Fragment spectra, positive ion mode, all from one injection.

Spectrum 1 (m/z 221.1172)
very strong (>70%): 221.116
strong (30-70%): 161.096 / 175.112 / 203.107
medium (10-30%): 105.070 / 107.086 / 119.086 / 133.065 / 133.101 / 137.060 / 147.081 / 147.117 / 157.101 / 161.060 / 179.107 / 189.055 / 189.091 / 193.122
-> No confident match or formula. Retention time: 398 s.

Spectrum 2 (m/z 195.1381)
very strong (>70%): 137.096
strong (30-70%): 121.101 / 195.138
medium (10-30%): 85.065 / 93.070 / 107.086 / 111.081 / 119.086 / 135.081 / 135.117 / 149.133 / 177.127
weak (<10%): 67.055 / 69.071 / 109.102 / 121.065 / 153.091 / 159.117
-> Main product ions: 177.127 C12H17O+, 149.133 C11H17+, 137.096 C9H13O+, 135.117 C10H15+, 121.101 C9H13+, 107.086 C8H11+. Composition C12H19O2+; not identified further. Retention time: 399 s.

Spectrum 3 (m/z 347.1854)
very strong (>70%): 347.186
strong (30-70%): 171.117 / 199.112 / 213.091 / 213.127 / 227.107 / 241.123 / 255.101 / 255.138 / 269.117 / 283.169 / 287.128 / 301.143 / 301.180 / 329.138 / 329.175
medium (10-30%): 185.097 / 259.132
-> Assigned ions: 329.175 C20H25O4+, 287.128 C17H19O4+, 269.117 C17H17O3+, 241.123 C16H17O2+, 227.107 C15H15O2+, 199.112 C14H15O+. Composition C20H27O5+; not identified further. Retention time: 402 s.

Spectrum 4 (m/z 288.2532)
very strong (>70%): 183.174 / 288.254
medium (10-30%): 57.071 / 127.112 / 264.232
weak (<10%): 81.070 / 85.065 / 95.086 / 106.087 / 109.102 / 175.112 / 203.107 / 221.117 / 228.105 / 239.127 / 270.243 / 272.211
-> Composition C16H34NO3+; not identified further. Retention time: 402 s.

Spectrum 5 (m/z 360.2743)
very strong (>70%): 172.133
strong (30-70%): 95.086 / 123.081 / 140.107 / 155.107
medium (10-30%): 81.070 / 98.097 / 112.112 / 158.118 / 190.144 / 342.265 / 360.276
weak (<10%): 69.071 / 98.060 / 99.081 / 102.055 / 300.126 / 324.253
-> Main product ions: 172.133 C9H18NO2+, 140.107 C8H14NO+, 95.086 C7H11+. Ion C19H38NO5+, likely [M+H]+ of C19H37NO5; structure open. Retention time: 404 s.

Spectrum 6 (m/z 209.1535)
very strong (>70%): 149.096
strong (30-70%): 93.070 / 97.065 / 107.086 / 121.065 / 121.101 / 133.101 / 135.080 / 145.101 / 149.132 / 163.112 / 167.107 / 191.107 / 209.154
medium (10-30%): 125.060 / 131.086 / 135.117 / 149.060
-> Peaks explained: 163.112 C11H15O+, 149.096 C10H13O+, 121.101 C9H13+, 93.070 C7H9+. Composition C13H21O2+; not identified further. Retention time: 404 s.

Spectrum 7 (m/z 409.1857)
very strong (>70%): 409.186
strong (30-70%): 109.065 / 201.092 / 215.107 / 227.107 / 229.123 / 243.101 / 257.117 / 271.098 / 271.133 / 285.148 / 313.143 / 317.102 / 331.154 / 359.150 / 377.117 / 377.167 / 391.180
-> Peaks explained: 331.154 C19H23O5+, 271.133 C17H19O3+, 215.107 C14H15O2+. Ion C21H29O8+, likely [M+H]+ of C21H28O8; structure open. Retention time: 408 s.

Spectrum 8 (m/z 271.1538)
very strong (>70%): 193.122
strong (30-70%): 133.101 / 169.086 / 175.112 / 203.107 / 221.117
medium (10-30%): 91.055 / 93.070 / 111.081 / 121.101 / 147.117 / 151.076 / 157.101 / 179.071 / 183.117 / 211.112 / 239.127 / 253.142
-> Main product ions: 221.117 C13H17O3+, 203.107 C13H15O2+, 193.122 C12H17O2+, 175.112 C12H15O+, 169.086 C9H13O3+, 133.101 C10H13+. Ion C14H23O5+, likely [M+H]+ of C14H22O5; structure open. Retention time: 408 s.

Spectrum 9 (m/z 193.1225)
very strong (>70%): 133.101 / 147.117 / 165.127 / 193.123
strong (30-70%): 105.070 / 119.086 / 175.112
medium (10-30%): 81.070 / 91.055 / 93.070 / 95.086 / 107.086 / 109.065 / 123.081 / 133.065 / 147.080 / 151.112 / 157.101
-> Fragment formulas: 175.112 C12H15O+, 165.127 C11H17O+, 147.117 C11H15+, 133.101 C10H13+, 119.086 C9H11+, 105.070 C8H9+. Composition C12H17O2+; not identified further. Co-elutes with scan 8, which gives this ion as a fragment: possibly formed in the source. Retention time: 409 s.

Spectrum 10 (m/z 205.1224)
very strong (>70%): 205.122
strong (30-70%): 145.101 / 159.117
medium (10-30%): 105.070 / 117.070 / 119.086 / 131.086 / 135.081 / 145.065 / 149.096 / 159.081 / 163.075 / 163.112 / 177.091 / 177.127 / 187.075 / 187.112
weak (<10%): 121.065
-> Composition C13H17O2+; not identified further. Retention time: 411 s.

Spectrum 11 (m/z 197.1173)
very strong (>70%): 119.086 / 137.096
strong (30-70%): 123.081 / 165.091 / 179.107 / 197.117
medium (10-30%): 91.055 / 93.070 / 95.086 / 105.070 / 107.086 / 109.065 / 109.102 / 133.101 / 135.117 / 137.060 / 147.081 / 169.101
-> Assigned ions: 165.091 C10H13O2+, 137.096 C9H13O+, 119.086 C9H11+. Level 3: related to the [M+H]+ ion of Methyl jasmonate, CCC=CCC1C(=O)CCC1CC(=O)OC, with -C2H4 (-28.0313 Da). Likely C11H16O3, observed as [M+H]+. Treat the relationship as a lead only. Retention time: 411 s.

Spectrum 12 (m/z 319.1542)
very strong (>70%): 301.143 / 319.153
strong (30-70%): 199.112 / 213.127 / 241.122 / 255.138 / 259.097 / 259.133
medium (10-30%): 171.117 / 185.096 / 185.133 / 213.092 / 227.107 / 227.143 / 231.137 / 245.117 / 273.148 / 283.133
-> Peaks explained: 301.143 C18H21O4+, 259.133 C16H19O3+, 255.138 C17H19O2+, 241.122 C16H17O2+. Composition C18H23O5+; not identified further. Retention time: 414 s.

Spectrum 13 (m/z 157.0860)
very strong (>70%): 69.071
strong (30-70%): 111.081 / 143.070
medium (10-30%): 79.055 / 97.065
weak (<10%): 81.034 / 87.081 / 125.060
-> Assigned ions: 143.070 C7H11O3+, 111.081 C7H11O+, 97.065 C6H9O+, 87.081 C5H11O+, 79.055 C6H7+, 69.071 C5H9+. Composition C8H13O3+; not identified further. Retention time: 416 s.

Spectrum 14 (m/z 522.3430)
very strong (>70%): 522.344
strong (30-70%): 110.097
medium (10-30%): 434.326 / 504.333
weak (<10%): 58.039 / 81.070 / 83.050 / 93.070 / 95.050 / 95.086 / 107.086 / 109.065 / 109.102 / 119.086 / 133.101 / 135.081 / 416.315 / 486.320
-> Main product ions: 504.333 C29H46NO6+, 110.097 C7H12N+, 81.070 C6H9+. Composition C29H48NO7+; not identified further. Retention time: 417 s.

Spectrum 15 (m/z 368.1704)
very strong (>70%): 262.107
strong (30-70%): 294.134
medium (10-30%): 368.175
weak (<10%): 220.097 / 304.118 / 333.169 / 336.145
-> Fragment formulas: 336.145 C17H22NO6+, 294.134 C15H20NO5+, 262.107 C14H16NO4+. Composition C18H26NO7+; not identified further. Retention time: 417 s.

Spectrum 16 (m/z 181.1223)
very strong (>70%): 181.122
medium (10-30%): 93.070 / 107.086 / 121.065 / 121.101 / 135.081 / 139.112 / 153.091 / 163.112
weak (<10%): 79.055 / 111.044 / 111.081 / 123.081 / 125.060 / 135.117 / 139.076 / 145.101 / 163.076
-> Peaks explained: 139.112 C9H15O+, 135.081 C9H11O+, 121.101 C9H13+, 93.070 C7H9+. Composition C11H17O2+; not identified further. Retention time: 417 s.

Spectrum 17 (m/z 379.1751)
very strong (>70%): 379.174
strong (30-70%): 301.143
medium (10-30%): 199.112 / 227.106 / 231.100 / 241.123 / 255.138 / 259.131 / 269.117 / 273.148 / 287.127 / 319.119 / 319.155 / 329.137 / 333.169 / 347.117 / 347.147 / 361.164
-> Ion C20H27O7+, likely [M+H]+ of C20H26O7; structure open. Retention time: 419 s.

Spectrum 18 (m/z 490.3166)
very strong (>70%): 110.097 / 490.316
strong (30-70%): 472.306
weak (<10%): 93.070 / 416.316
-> Fragment formulas: 110.097 C7H12N+, 93.070 C7H9+. Composition C28H44NO6+; not identified further. Retention time: 421 s.
Chance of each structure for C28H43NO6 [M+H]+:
Borrelidin, CC1CC(C)CC(C)C(O)C(C#N)=CC=CCC(C2CCCC2C(=O)O)OC(=O)CC(O)C(C)C1, p=0.14
not listed, p=0.86

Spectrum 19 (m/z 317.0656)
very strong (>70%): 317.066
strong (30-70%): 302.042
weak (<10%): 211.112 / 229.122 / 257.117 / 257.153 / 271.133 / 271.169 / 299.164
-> Composition C16H13O7+; not identified further. Retention time: 422 s.

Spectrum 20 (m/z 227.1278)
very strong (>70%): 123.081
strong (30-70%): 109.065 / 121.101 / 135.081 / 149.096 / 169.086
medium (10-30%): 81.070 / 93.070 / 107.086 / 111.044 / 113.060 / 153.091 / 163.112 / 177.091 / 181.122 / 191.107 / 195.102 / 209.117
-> Fragments: 169.086 C9H13O3+, 149.096 C10H13O+, 123.081 C8H11O+, 121.101 C9H13+. Ion C12H19O4+, likely [M+H]+ of C12H18O4; structure open. Retention time: 423 s.

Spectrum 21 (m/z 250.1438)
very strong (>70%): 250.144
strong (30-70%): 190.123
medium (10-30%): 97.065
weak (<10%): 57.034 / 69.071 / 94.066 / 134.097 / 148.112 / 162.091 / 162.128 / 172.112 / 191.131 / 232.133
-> Peaks explained: 190.123 C12H16NO+, 162.128 C11H16N+, 162.091 C10H12NO+, 134.097 C9H12N+, 97.065 C6H9O+, 69.071 C5H9+. Composition C14H20NO3+; not identified further. Retention time: 423 s.

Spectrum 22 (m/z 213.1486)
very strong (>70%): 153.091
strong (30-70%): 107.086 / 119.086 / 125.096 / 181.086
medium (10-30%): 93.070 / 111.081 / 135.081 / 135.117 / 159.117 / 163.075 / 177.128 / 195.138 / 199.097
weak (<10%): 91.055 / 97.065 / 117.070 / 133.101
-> Peaks explained: 153.091 C9H13O2+, 125.096 C8H13O+. Ion C12H21O3+, likely [M+H]+ of C12H20O3; structure open. Retention time: 423 s.

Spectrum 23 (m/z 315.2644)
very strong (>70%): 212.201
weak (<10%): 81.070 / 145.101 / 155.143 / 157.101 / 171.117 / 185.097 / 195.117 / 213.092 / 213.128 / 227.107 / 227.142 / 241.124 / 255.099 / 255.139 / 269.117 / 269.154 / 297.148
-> Assigned ions: 212.201 C13H26NO+, 157.101 C12H13+. Ion C17H35N2O3+, likely [M+H]+ of C17H34N2O3; structure open. Retention time: 425 s.
Chance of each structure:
2-[3-(decanoylamino)propyl-dimethylazaniumyl]acetate, CCCCCCCCCC(=O)NCCC[N+](C)(C)CC(=O)[O-] as [M+H]+, p=0.29
carboxymethyl-[3-(decanoylamino)propyl]-dimethylazanium, CCCCCCCCCC(=O)NCCC[N+](C)(C)CC(=O)O as [M]+, p=0.14
not listed, p=0.57

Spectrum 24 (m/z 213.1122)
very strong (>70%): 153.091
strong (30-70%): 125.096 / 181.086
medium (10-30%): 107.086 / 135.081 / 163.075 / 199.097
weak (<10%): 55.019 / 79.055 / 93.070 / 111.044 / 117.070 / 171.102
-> Assigned ions: 153.091 C9H13O2+, 125.096 C8H13O+. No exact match. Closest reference: Genipin, COC(=O)C1=COC(O)C2C(CO)=CCC12 ([M+H-H2O]+ 209.0808), shifted by +4.0313 (+H4). That gives C11H17O4+. The scaffold is a hypothesis. Retention time: 425 s.

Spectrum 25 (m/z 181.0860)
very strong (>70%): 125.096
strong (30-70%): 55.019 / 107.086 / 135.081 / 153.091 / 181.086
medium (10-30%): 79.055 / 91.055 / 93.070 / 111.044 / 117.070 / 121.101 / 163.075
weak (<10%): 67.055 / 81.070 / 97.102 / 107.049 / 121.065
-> Peaks explained: 153.091 C9H13O2+, 125.096 C8H13O+, 107.086 C8H11+. Composition C10H13O3+; not identified further. Retention time: 426 s.

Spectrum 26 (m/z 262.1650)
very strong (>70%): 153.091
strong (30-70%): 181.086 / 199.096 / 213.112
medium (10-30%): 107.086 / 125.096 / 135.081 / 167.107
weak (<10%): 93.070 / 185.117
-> Peaks explained: 213.112 C11H17O4+, 199.096 C10H15O4+, 181.086 C10H13O3+, 153.091 C9H13O2+, 135.081 C9H11O+, 125.096 C8H13O+. Ion C12H24NO5+, likely [M+NH4]+ of C12H20O5; structure open. Retention time: 427 s.
Chance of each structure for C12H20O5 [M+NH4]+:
dimethyl 4-oxodecanedioate, COC(=O)CCCCCC(=O)CCC(=O)OC, p=0.42
dimethyl 5-oxodecanedioate, COC(=O)CCCCC(=O)CCCC(=O)OC, p=0.04
not listed, p=0.54

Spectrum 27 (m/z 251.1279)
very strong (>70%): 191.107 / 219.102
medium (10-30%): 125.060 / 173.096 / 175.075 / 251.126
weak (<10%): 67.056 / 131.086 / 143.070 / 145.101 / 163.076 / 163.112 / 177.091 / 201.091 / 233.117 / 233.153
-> Main product ions: 219.102 C13H15O3+, 191.107 C12H15O2+, 175.075 C11H11O2+, 173.096 C12H13O+, 145.101 C11H13+, 125.060 C7H9O2+. Composition C14H19O4+; not identified further. Retention time: 429 s.

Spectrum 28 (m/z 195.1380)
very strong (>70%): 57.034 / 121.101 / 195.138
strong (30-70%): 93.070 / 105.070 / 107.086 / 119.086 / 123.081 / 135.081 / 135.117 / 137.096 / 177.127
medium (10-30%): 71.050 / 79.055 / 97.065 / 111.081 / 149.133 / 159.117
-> Composition C12H19O2+; not identified further. Retention time: 431 s.

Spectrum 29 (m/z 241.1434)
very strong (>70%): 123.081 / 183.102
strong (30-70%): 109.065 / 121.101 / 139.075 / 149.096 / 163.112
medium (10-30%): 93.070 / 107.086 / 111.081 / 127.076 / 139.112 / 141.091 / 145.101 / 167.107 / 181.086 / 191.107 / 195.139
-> Fragment formulas: 183.102 C10H15O3+, 123.081 C8H11O+. Composition C13H21O4+; not identified further. Retention time: 432 s.

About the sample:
Source given for the study: dissolved organic matter
Instrument: Q Exactive Plus
Preparation in this study: Solid-phase extraction (PPL) of DOM; LC-MS/MS on Q Exactive Plus, positive mode, MS2 acquisition.
Material: dissolved organic matter, PPL extract
Title: NIOZ data for DOM interlaboratory study
